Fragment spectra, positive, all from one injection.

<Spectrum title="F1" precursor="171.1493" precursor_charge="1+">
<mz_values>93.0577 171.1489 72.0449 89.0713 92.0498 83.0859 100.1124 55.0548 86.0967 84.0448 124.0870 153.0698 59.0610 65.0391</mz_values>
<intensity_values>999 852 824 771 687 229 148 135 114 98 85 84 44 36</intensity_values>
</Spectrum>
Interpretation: C9H19N2O+; most likely C9H18N2O as [M+H]+. No structure assigned. It comes off at 287 s.
Possible structures for C9H18N2O [M+H]+ (probability): 3-Cyclohexyl-1,1-dimethylurea, CN(C)C(=O)NC1CCCCC1, p=0.32; something else, p=0.68
Peak formulas, by exact mass: 55.0548: C4H7+; 59.0610: C2H7N2+; 72.0449: C3H6NO+ (loss of C6H13N); 83.0859: C6H11+ (loss of C3H8N2O); 84.0448: C4H6NO+ (loss of C5H13N); 86.0967: C5H12N+ (loss of C4H7NO); 89.0713: C3H9N2O+ (loss of C6H10); 92.0498: C6H6N+ (loss of C3H13NO); 93.0577: C6H7N+•; 100.1124: C6H14N+ (loss of C3H5NO); 171.1489: precursor

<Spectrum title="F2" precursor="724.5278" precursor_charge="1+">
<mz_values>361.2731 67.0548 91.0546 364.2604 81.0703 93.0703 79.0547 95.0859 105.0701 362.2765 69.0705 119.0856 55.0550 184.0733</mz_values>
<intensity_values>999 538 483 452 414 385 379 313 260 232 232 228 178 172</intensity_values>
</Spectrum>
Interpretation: Ion formula C41H75NO7P+; adduct and structure open. Class: Glycerophospholipids. It comes off at 288 s.
Peak formulas, by exact mass: 55.0550: C4H7+; 67.0548: C5H7+; 69.0705: C5H9+; 79.0547: C6H7+; 81.0703: C6H9+; 91.0546: C7H7+; 93.0703: C7H9+; 95.0859: C7H11+; 105.0701: C8H9+; 119.0856: C9H11+; 184.0733: C5H15NO4P+; 361.2731: C23H37O3+; 364.2604: C18H39NO4P+

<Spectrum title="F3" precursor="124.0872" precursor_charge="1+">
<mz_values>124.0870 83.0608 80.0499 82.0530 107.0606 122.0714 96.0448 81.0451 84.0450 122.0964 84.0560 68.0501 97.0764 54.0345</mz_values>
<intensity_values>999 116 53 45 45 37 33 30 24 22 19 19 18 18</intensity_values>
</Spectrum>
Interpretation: Ion formula C6H10N3+; adduct and structure open. Class: Diazines. It comes off at 289 s.
Peak formulas, by exact mass: 54.0345: C3H4N+ (loss of C3H6N2); 68.0501: C4H6N+ (loss of C2H4N2); 80.0499: C5H6N+ (loss of CH4N2); 81.0451: C4H5N2+ (loss of C2H5N); 83.0608: C4H7N2+ (loss of C2H3N); 84.0560: C3H6N3+ (loss of C3H4); 97.0764: C5H9N2+ (loss of HCN); 107.0606: C6H7N2+ (loss of NH3); 124.0870: precursor

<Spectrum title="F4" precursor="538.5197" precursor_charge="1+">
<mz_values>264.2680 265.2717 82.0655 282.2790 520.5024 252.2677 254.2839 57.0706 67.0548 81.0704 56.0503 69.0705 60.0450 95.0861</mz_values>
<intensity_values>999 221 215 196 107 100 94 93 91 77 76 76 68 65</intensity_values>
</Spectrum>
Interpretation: [M+H]+ of Cer 18:1;O2/16:0, C34H67NO3 (rule-based lipid annotation). Double-bond positions are not determined. It comes off at 289 s.
Peak formulas, by exact mass: 56.0503: C3H6N+; 57.0706: C4H9+; 60.0450: C2H6NO+; 67.0548: C5H7+; 69.0705: C5H9+; 81.0704: C6H9+; 82.0655: C5H8N+; 95.0861: C7H11+; 252.2677: C17H34N+; 254.2839: C17H36N+; 264.2680: C18H34N+; 282.2790: C18H36NO+

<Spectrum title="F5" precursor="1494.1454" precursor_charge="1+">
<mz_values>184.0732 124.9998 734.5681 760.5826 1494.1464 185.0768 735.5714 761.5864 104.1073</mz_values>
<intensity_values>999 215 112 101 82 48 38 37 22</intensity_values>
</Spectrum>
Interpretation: Unknown. It comes off at 290 s.

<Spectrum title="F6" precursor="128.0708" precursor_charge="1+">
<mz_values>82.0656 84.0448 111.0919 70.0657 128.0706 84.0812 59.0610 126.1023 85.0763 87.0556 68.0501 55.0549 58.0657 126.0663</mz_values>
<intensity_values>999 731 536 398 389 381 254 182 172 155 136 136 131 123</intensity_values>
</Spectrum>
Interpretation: Ion formula C6H10NO2+; adduct and structure open. It comes off at 290 s.
Peak formulas, by exact mass: 55.0549: C4H7+ (loss of C2H3NO2); 58.0657: C3H8N+ (loss of C3H2O2); 68.0501: C4H6N+ (loss of C2H4O2); 70.0657: C4H8N+ (loss of C2H2O2); 82.0656: C5H8N+ (loss of CH2O2); 84.0448: C4H6NO+ (loss of C2H4O); 84.0812: C5H10N+ (loss of CO2); 128.0706: precursor

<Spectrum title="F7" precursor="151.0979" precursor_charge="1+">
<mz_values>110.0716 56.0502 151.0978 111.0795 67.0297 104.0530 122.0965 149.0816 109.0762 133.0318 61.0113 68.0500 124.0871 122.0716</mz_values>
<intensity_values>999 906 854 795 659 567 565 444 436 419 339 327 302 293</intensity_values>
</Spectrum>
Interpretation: Ion formula C7H11N4+; adduct and structure open. It comes off at 290 s.
Peak formulas, by exact mass: 56.0502: C3H6N+ (loss of C4H5N3); 67.0297: C3H3N2+ (loss of C4H8N2); 68.0500: C4H6N+ (loss of C3H5N3); 109.0762: C6H9N2+ (loss of CH2N2); 110.0716: C5H8N3+ (loss of C2H3N); 122.0716: C6H8N3+ (loss of CH3N); 124.0871: C6H10N3+ (loss of HCN); 151.0978: precursor

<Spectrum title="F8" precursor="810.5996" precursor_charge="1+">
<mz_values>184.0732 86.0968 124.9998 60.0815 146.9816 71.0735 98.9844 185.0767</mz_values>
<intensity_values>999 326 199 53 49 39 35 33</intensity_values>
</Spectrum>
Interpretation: C46H85NO8P+; most likely C46H84NO8P as [M+H]+. No structure assigned. Class: Glycerophospholipids. It comes off at 290 s.
Peak formulas, by exact mass: 60.0815: C3H10N+; 86.0968: C5H12N+; 124.9998: C2H6O4P+; 184.0732: C5H15NO4P+

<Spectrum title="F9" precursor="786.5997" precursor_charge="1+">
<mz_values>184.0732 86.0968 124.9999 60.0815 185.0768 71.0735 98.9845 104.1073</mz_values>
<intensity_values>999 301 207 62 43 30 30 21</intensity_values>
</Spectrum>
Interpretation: Fragments are those of a phosphatidylcholine. Mass fits PC 36:2, C44H84NO8P, as [M+H]+. Only the total of carbons and double bonds is known. It comes off at 291 s.
Peak formulas, by exact mass: 60.0815: C3H10N+; 86.0968: C5H12N+; 124.9999: C2H6O4P+; 184.0732: C5H15NO4P+

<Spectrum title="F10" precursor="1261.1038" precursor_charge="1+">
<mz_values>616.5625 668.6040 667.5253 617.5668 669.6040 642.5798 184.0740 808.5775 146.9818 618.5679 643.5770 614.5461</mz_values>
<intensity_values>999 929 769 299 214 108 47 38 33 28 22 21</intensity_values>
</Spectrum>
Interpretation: Unassigned. It comes off at 291 s.

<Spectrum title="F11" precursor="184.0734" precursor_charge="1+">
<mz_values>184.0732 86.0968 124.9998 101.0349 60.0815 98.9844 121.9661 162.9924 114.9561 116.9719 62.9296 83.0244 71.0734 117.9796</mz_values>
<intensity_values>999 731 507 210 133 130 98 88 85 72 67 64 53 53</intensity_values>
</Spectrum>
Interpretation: Ion formula C5H15NO4P+; adduct and structure open. Class: Organonitrogen compounds. Possibly formed in the source. It comes off at 291 s.
Peak formulas, by exact mass: 60.0815: C3H10N+; 86.0968: C5H12N+ (loss of H3PO4); 98.9844: H4O4P+ (loss of C5H11N); 124.9998: C2H6O4P+ (loss of C3H9N); 184.0732: precursor

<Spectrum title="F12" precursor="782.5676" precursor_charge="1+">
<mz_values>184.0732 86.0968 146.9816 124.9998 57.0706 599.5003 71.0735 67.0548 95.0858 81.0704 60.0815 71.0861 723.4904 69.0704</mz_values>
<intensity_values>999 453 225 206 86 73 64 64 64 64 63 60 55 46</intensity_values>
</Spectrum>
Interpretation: Ion formula C42H82NNaO8P+; adduct and structure open. Class: Glycerophospholipids. It comes off at 292 s.
Peak formulas, by exact mass: 57.0706: C4H9+; 60.0815: C3H10N+; 67.0548: C5H7+; 69.0704: C5H9+; 71.0861: C5H11+; 81.0704: C6H9+; 86.0968: C5H12N+; 95.0858: C7H11+; 146.9816: C2H5NaO4P+; 599.5003: C37H68NaO4+

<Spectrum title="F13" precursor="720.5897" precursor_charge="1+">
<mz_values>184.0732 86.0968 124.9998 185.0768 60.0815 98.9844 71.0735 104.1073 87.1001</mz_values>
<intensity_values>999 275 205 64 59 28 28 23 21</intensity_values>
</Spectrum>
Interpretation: [M+H]+ of PC O-32:0, C40H82NO7P (rule-based lipid annotation). Sum composition; the individual chains are not resolved. It comes off at 292 s.
Peak formulas, by exact mass: 60.0815: C3H10N+; 86.0968: C5H12N+; 124.9998: C2H6O4P+; 184.0732: C5H15NO4P+

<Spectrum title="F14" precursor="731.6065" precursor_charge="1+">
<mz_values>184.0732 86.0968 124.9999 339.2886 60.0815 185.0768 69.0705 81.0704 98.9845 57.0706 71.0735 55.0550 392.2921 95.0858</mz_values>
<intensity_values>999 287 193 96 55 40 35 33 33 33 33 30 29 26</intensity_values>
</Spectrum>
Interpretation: sphingomyelin; SM 36:1;O2; C41H83N2O6P; [M+H]+. Only the total of carbons and double bonds is known. It comes off at 293 s.
Peak formulas, by exact mass: 60.0815: C3H10N+; 86.0968: C5H12N+; 124.9999: C2H6O4P+; 184.0732: C5H15NO4P+; 339.2886: C21H39O3+

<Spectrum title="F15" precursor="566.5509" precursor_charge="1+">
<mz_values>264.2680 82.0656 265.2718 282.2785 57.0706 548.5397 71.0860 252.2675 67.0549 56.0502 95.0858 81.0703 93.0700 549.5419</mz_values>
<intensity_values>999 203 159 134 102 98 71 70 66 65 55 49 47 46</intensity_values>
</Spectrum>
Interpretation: ceramide; Cer 18:1;O2/18:0; C36H71NO3; [M+H]+. It comes off at 293 s.
Peak formulas, by exact mass: 56.0502: C3H6N+; 57.0706: C4H9+; 67.0549: C5H7+; 71.0860: C5H11+; 81.0703: C6H9+; 82.0656: C5H8N+; 93.0700: C7H9+; 95.0858: C7H11+; 264.2680: C18H34N+; 282.2785: C18H36NO+; 548.5397: C36H70NO2+ (loss of H2O)

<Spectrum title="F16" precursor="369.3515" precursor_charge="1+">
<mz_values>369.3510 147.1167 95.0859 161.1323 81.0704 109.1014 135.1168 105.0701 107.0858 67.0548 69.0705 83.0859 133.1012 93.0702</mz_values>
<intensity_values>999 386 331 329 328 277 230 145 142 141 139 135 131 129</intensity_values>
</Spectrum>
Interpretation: Ion formula C27H45+; adduct and structure open. Class: Steroids and steroid derivatives. It comes off at 294 s.
Peak formulas, by exact mass: 67.0548: C5H7+; 69.0705: C5H9+; 81.0704: C6H9+; 83.0859: C6H11+; 93.0702: C7H9+; 95.0859: C7H11+; 105.0701: C8H9+; 107.0858: C8H11+; 109.1014: C8H13+; 133.1012: C10H13+; 135.1168: C10H15+; 147.1167: C11H15+; 161.1323: C12H17+; 369.3510: precursor

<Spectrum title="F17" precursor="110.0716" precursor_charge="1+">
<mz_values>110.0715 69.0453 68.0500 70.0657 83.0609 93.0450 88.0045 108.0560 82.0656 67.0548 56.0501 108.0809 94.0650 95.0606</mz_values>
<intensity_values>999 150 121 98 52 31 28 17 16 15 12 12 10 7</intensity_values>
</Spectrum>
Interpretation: Ion formula C5H8N3+; adduct and structure open. It comes off at 294 s.
Peak formulas, by exact mass: 56.0501: C3H6N+ (loss of C2H2N2); 68.0500: C4H6N+ (loss of CH2N2); 69.0453: C3H5N2+ (loss of C2H3N); 70.0657: C4H8N+ (loss of CN2); 83.0609: C4H7N2+ (loss of HCN); 93.0450: C5H5N2+ (loss of NH3); 110.0715: precursor

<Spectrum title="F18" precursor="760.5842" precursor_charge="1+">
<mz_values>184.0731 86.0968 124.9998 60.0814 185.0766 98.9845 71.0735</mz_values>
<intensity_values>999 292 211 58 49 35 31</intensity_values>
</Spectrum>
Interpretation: Fragments are those of a phosphatidylcholine. Mass fits PC 34:1, C42H82NO8P, as [M+H]+. It comes off at 295 s.
Peak formulas, by exact mass: 60.0814: C3H10N+; 86.0968: C5H12N+; 124.9998: C2H6O4P+; 184.0731: C5H15NO4P+

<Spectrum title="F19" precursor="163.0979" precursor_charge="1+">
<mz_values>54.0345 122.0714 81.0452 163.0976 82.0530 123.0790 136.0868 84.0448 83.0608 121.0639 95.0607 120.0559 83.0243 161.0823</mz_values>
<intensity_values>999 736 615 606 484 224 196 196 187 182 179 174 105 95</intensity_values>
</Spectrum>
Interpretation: Ion formula C8H11N4+; adduct and structure open. It comes off at 295 s.
Peak formulas, by exact mass: 54.0345: C3H4N+; 81.0452: C4H5N2+ (loss of C4H6N2); 83.0608: C4H7N2+ (loss of C4H4N2); 95.0607: C5H7N2+ (loss of C3H4N2); 120.0559: C6H6N3+ (loss of C2H5N); 121.0639: C6H7N3+•; 122.0714: C6H8N3+ (loss of C2H3N); 123.0790: C6H9N3+•; 136.0868: C7H10N3+ (loss of HCN); 163.0976: precursor

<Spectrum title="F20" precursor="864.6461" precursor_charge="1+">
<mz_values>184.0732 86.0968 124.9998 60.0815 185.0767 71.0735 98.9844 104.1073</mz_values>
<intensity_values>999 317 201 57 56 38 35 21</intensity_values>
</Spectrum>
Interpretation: Fragments are those of a phosphatidylcholine. Mass fits PC 42:5, C50H90NO8P, as [M+H]+. It comes off at 298 s.
Peak formulas, by exact mass: 60.0815: C3H10N+; 86.0968: C5H12N+; 124.9998: C2H6O4P+; 184.0732: C5H15NO4P+

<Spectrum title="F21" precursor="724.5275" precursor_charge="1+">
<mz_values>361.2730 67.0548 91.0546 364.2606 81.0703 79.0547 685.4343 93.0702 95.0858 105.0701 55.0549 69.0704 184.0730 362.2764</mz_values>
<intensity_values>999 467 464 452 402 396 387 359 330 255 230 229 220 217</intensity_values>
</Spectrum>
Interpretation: Ion formula C41H75NO7P+; adduct and structure open. Class: Glycerophospholipids. It comes off at 298 s.
Peak formulas, by exact mass: 55.0549: C4H7+; 67.0548: C5H7+; 69.0704: C5H9+; 79.0547: C6H7+; 81.0703: C6H9+; 91.0546: C7H7+; 93.0702: C7H9+; 95.0858: C7H11+; 105.0701: C8H9+; 184.0730: C5H15NO4P+; 361.2730: C23H37O3+; 364.2606: C18H39NO4P+

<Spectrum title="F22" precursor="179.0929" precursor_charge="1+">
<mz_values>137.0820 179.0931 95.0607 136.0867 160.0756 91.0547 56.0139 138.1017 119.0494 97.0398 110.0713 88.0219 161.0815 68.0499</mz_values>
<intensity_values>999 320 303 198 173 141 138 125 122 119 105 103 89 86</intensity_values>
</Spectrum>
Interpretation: Ion formula C8H11N4O+; adduct and structure open. It comes off at 299 s.
Peak formulas, by exact mass: 56.0139: C2H2NO+; 68.0499: C4H6N+; 95.0607: C5H7N2+ (loss of C3H4N2O); 97.0398: C4H5N2O+ (loss of C4H6N2); 110.0713: C5H8N3+ (loss of C3H3NO); 136.0867: C7H10N3+ (loss of HNCO); 137.0820: C6H9N4+ (loss of C2H2O); 160.0756: C8H8N4+•; 179.0931: precursor

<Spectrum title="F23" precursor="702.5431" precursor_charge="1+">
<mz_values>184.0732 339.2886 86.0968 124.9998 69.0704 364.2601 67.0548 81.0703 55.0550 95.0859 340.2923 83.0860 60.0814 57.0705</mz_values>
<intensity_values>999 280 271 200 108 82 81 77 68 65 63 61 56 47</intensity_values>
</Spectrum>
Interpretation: Ion formula C39H77NO7P+; adduct and structure open. Class: Glycerophospholipids. It comes off at 299 s.
Peak formulas, by exact mass: 55.0550: C4H7+; 57.0705: C4H9+; 60.0814: C3H10N+; 67.0548: C5H7+; 69.0704: C5H9+; 81.0703: C6H9+; 83.0860: C6H11+; 86.0968: C5H12N+; 95.0859: C7H11+; 124.9998: C2H6O4P+; 184.0732: C5H15NO4P+; 339.2886: C21H39O3+; 364.2601: C18H39NO4P+

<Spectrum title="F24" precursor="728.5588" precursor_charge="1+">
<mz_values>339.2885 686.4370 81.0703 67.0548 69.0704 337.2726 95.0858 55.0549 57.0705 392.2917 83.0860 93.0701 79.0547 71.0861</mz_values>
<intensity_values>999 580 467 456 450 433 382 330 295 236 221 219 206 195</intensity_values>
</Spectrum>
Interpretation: Ion formula C41H79NO7P+; adduct and structure open. It comes off at 299 s.
Peak formulas, by exact mass: 55.0549: C4H7+; 57.0705: C4H9+; 67.0548: C5H7+; 69.0704: C5H9+; 71.0861: C5H11+; 79.0547: C6H7+; 81.0703: C6H9+; 83.0860: C6H11+; 93.0701: C7H9+; 95.0858: C7H11+; 337.2726: C21H37O3+; 339.2885: C21H39O3+; 392.2917: C20H43NO4P+

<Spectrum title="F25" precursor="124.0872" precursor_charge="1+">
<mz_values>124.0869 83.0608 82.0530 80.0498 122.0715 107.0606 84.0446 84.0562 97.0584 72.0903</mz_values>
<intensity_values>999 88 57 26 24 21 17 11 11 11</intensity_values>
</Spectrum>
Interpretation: Ion formula C6H10N3+; adduct and structure open. It comes off at 300 s.
Peak formulas, by exact mass: 80.0498: C5H6N+ (loss of CH4N2); 83.0608: C4H7N2+ (loss of C2H3N); 107.0606: C6H7N2+ (loss of NH3); 124.0869: precursor

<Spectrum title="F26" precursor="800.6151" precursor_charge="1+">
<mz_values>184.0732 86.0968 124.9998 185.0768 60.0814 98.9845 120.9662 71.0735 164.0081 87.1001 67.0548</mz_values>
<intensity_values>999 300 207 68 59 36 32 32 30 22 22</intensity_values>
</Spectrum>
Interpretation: Ion formula C45H87NO8P+; adduct and structure open. Class: Glycerophospholipids. It comes off at 300 s.
Peak formulas, by exact mass: 60.0814: C3H10N+; 86.0968: C5H12N+; 124.9998: C2H6O4P+; 184.0732: C5H15NO4P+

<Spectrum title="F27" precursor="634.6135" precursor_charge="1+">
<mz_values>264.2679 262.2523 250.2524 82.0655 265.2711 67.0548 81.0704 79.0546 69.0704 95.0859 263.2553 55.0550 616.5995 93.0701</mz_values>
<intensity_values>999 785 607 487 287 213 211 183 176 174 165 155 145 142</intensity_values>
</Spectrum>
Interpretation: Lipid: Cer 41:2;O2 (C41H79NO3, [M+H]+). Sum composition; the individual chains are not resolved. It comes off at 300 s.
Peak formulas, by exact mass: 55.0550: C4H7+; 67.0548: C5H7+; 69.0704: C5H9+; 79.0546: C6H7+; 81.0704: C6H9+; 82.0655: C5H8N+; 93.0701: C7H9+; 95.0859: C7H11+; 250.2524: C17H32N+; 262.2523: C18H32N+; 264.2679: C18H34N+

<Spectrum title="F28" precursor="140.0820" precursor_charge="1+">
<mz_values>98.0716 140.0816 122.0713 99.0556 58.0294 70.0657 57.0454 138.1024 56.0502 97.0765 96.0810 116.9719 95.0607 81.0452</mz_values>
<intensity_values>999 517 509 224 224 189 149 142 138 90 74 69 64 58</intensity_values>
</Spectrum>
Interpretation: C6H10N3O+; most likely C6H9N3O as [M+H]+. No structure assigned. It comes off at 300 s.
Peak formulas, by exact mass: 56.0502: C3H6N+ (loss of C3H4N2O); 57.0454: C2H5N2+ (loss of C4H5NO); 58.0294: C2H4NO+ (loss of C4H6N2); 70.0657: C4H8N+ (loss of C2H2N2O); 81.0452: C4H5N2+ (loss of C2H5NO); 95.0607: C5H7N2+ (loss of CH3NO); 97.0765: C5H9N2+ (loss of HNCO); 98.0716: C4H8N3+ (loss of C2H2O); 99.0556: C4H7N2O+ (loss of C2H3N); 122.0713: C6H8N3+ (loss of H2O); 140.0816: precursor

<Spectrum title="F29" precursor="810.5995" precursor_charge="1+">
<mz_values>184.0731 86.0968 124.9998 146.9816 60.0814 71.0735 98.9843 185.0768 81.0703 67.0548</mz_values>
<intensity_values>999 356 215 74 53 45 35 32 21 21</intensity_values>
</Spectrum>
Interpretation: C46H85NO8P+; most likely C46H84NO8P as [M+H]+. No structure assigned. Class: Glycerophospholipids. It comes off at 301 s.
Peak formulas, by exact mass: 60.0814: C3H10N+; 86.0968: C5H12N+; 124.9998: C2H6O4P+; 184.0731: C5H15NO4P+

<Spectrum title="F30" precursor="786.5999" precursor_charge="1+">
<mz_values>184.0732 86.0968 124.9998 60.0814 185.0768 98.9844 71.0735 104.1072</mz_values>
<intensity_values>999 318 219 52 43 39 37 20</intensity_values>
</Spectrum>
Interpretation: Level 3: PC 36:2 | C44H84NO8P | [M+H]+. Sum composition; the individual chains are not resolved. It comes off at 301 s.
Peak formulas, by exact mass: 60.0814: C3H10N+; 86.0968: C5H12N+; 124.9998: C2H6O4P+; 184.0732: C5H15NO4P+

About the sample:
Organism: Mus musculus
MS platform: Q Exactive Plus
Intestine segment position: A
Health: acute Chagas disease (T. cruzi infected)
Treatment: vehicle
Time: 10 days of treatment
Material: large intestine tissue
Title: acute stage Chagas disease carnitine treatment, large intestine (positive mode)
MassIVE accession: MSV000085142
